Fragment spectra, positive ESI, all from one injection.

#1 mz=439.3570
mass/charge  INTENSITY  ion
93.070  17  C7H9+
95.085  22  C7H11+
105.070  17  C8H9+
107.086  49  C8H11+
109.102  32  C8H13+
119.085  45  C9H11+
121.102  33  C9H13+
123.042  28
123.080  22  C8H11O+
133.103  37  C10H13+
135.118  27  C10H15+
145.102  39  C11H13+
147.115  65  C11H15+
149.132  43  C11H17+
159.117  64  C12H15+
161.133  48  C12H17+
163.147  18  C12H19+
173.131  36  C13H17+
175.149  24  C13H19+
177.164  17  C13H21+
187.146  24
189.163  71  C14H21+
190.168  17
191.179  23  C14H23+
199.147  22  C15H19+
201.164  47  C15H21+
203.180  33  C15H23+
209.079  20
215.178  41  C16H23+
229.194  28  C17H25+
237.109  18
243.208  29
269.227  19  C20H29+ (C10H18O2 lost)
421.347  41  C30H45O+ (H2O lost)
437.211  16
439.355  100  C30H47O2+ (precursor)
What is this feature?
The ion is C30H47O2+. Likely class: Prenol lipids. (p = 0.99). RT 6.9 min.

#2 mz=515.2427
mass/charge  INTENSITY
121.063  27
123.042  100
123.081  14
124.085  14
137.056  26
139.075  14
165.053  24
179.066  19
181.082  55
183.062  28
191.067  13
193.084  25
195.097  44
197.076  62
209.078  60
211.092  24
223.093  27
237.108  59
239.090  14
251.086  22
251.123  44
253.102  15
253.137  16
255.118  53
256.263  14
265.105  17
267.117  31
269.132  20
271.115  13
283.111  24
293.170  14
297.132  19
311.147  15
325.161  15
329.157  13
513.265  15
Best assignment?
No confident match or formula. RT 12.1 min.

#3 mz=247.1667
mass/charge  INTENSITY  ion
83.063  5
84.960  4
107.060  5  C6H7N2+ (C6H12N4 lost)
124.087  100  C6H10N3+ (C6H9N3 lost)
125.088  5
139.005  10
148.088  34  C8H10N3+ (C4H9N3 lost)
155.000  5
157.019  5
165.115  11  C8H13N4+ (C4H6N2 lost)
172.989  5
176.985  4
245.097  13
What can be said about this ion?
The ion is C12H19N6+. (p = 0.96). RT 13.3 min.

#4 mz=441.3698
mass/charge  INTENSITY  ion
95.085  71  C7H11+
105.070  26  C8H9+
107.085  68  C8H11+
109.100  56  C8H13+
119.084  48  C9H11+
121.101  57  C9H13+
123.041  39
123.080  23  C8H11O+
123.115  29
131.085  24  C10H11+
133.100  49  C10H13+
135.117  76  C10H15+
137.131  34  C10H17+
147.115  31  C11H15+
149.131  56
159.116  38  C12H15+
161.131  91  C12H17+
163.147  100  C12H19+
165.090  23  C10H13O2+
173.131  40
175.147  58  C13H19+
177.162  36
187.148  33  C14H19+
189.164  44  C14H21+
201.163  43  C15H21+
203.178  83  C15H23+
204.180  29
215.180  39  C16H23+
217.196  35  C16H25+
219.173  28  C15H23O+
221.186  31
229.193  68  C17H25+
233.188  25  C16H25O+
247.203  41
269.224  23
423.357  47
Identity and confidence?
The ion is C30H49O2+. Likely class: Prenol lipids. (p = 1.00). RT 6.2 min.

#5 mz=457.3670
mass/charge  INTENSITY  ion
95.086  100  C7H11+
105.033  23  C7H5O+
107.087  50  C8H11+
109.067  24  C7H9O+
109.102  56  C8H13+
119.086  24  C9H11+
121.102  35  C9H13+
123.041  38
123.082  29  C8H11O+
131.088  23
133.101  63  C10H13+
135.117  65  C10H15+
137.096  20  C9H13O+
147.117  58  C11H15+
149.097  33  C10H13O+
149.133  23  C11H17+
157.101  24  C12H13+
159.116  45  C12H15+
161.132  59  C12H17+
165.090  56  C10H13O2+
171.118  21  C13H15+
173.131  32  C13H17+
175.150  20  C13H19+
181.084  26
187.149  23  C14H19+
189.166  31  C14H21+
199.149  24  C15H19+
201.164  37  C15H21+
203.179  42  C15H23+
209.077  39
215.181  20  C16H23+
217.158  30  C15H21O+
219.176  27  C15H23O+
221.112  26
227.179  22  C17H23+
261.186  31  C17H25O2+ (C13H24O lost)
Best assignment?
The ion is C30H49O3+. (p = 0.99). RT 7.1 min.

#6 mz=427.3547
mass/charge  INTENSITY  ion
95.085  6  C7H11+
109.101  7  C8H13+
111.115  4
121.102  10  C9H13+
123.042  9
123.080  8  C8H11O+
137.096  9  C9H13O+
149.096  11  C10H13O+
161.095  4
163.112  7  C11H15O+
165.091  100  C10H13O2+
166.093  12
175.109  5
177.090  17  C11H13O2+
179.069  4
179.106  6  C11H15O2+
181.084  5
189.088  4
191.105  9
193.080  5
203.106  10  C13H15O2+
205.120  13  C13H17O2+
209.076  5
219.136  5  C14H19O2+
231.137  7  C15H19O2+ (C14H28 lost)
237.110  6
295.153  5
Identity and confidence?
The ion is C29H47O2+. (p = 0.94). RT 8.6 min.
Structure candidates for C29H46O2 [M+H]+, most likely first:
  0.41 CC(C)=CCCC(C)=CCCC(C)CCCC1(C)CCc2c(C)c(O)c(C)c(C)c2O1
  0.59 other

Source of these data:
Species: Homo sapiens
Instrument: maXis
Preparation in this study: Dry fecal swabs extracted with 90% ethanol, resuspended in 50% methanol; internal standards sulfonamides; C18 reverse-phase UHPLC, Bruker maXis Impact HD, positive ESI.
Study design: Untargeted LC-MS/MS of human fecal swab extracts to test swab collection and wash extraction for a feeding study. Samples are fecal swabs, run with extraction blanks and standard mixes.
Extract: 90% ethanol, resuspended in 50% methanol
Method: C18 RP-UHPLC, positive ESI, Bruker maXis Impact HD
Material: feces (swab extract)
Dataset: feeding study
